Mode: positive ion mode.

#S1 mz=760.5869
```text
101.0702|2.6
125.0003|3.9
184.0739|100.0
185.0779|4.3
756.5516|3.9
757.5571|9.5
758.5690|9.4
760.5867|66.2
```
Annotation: Fragments are those of a phosphatidylcholine. Mass fits PC 34:1, C42H82NO8P, as [M+H]+. Retention 779 s.
Peak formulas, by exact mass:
184.0739 C5H15NO4P+
760.5867 C42H83NO8P+ (precursor)

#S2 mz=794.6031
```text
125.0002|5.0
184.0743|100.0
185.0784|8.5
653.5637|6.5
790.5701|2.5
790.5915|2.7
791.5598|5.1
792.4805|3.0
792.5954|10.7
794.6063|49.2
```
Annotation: Level 3: PC O-38:5 | C46H84NO7P | [M+H]+. Retention 780 s.
Peak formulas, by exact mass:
125.0002 C2H6O4P+
653.5637 C40H78O4P+ loss of C6H7NO3
794.6063 C46H85NO7P+ (precursor)

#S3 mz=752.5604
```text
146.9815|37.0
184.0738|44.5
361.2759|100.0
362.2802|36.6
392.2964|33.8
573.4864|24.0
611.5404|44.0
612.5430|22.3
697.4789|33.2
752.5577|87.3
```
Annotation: Composition C43H79NO7P+; not identified further. Likely class: Glycerophospholipids. Retention 789 s.
Peak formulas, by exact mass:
184.0738 C5H15NO4P+
361.2759 C26H35N+•
392.2964 C27H38NO+
573.4864 C37H65O4+ loss of C6H14NO3P
611.5404 C41H71O3+ loss of C2H8NO4P
752.5577 C43H79NO7P+ (precursor)

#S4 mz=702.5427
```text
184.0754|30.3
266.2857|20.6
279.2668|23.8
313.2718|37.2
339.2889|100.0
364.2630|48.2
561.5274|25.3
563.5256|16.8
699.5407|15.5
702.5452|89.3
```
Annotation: Composition C39H77NO7P+; not identified further. Likely class: Glycerophospholipids. Retention 800 s.
Peak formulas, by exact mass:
184.0754 C12H10NO+
279.2668 C19H35O+
339.2889 C21H39O3+
364.2630 C25H34NO+
702.5452 C39H77NO7P+ (precursor)

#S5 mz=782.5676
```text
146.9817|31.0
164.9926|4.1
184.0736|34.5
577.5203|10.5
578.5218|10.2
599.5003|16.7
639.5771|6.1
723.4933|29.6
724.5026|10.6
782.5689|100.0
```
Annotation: Composition C42H82NNaO8P+; not identified further. Retention 808 s.
Peak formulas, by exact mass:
146.9817 C2H5NaO4P+
164.9926 C2H7NaO5P+
577.5203 C37H69O4+
723.4933 C39H73NaO8P+ loss of C3H9N
782.5689 C42H82NNaO8P+ (precursor)

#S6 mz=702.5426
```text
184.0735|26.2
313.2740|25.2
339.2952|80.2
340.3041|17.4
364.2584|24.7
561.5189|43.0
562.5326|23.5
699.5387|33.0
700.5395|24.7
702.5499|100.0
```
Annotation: Unassigned. Retention 810 s.

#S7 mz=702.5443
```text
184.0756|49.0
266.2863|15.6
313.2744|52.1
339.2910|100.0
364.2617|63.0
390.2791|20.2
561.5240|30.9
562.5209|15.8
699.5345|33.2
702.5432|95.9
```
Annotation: Composition C39H77NO7P+; not identified further. Retention 812 s.
Peak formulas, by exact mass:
184.0756 C12H10NO+
313.2744 C19H37O3+
339.2910 C24H37N+•
561.5240 C37H69O3+ loss of C2H8NO4P
562.5209 C36H68NO3+ loss of C3H9O4P
702.5432 C39H77NO7P+ (precursor)

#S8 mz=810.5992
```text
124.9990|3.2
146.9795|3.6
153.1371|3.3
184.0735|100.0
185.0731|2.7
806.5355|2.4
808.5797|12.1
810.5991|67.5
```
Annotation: Ion C46H85NO8P+, likely [M+H]+ of C46H84NO8P; structure open. Retention 838 s.
Peak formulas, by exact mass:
184.0735 C5H15NO4P+
810.5991 C46H85NO8P+ (precursor)

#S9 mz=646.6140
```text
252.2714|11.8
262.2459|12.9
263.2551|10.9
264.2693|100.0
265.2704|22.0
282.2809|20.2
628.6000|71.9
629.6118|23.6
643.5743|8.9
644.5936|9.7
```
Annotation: Cer 18:1;O2/24:2, C42H79NO3, [M+H]+; ceramide by its class-specific fragments. Retention 868 s.
Peak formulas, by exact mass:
264.2693 C18H34N+
628.6000 C42H78NO2+ loss of H2O
629.6118 C42H79NO2+•

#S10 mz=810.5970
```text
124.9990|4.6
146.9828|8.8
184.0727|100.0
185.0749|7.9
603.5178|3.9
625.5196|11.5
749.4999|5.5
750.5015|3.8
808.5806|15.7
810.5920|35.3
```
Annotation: Ion C46H85NO8P+, likely [M+H]+ of C46H84NO8P; structure open. Likely class: Glycerophospholipids. Retention 872 s.
Peak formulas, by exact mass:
124.9990 C2H6O4P+
184.0727 C5H15NO4P+
625.5196 C41H69O4+ loss of C5H16NO4P
810.5920 C46H85NO8P+ (precursor)

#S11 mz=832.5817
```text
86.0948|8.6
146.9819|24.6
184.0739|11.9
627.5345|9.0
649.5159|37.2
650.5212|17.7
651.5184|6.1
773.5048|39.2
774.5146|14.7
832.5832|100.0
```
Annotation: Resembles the [M+Na]+ spectrum of PC 36:4 (m/z 804.5514); the precursor differs by +C2H4. So [M+Na]+ of C46H84NO8P. The link is tentative. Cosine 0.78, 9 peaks. Retention 877 s.
Peak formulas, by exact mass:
146.9819 C2H5NaO4P+
774.5146 C43H76NaO8P+•
832.5832 C46H84NNaO8P+ (precursor)

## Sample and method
Organism or sample type: Mus musculus
Mass spectrometer: maXis
Study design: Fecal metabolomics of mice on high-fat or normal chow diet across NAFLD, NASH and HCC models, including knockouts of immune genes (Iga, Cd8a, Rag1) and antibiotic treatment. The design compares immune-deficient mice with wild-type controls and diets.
Sample metadata: antibiotics: none; material: feces; time: 6 months; method: reverse phase C18, ESI positive, maXis Impact HD; extract: ethanol-water (9:1); genotype: Iga knockout; treatment: high-fat diet; strain: C57Bl/6; health: obese no IgA
Data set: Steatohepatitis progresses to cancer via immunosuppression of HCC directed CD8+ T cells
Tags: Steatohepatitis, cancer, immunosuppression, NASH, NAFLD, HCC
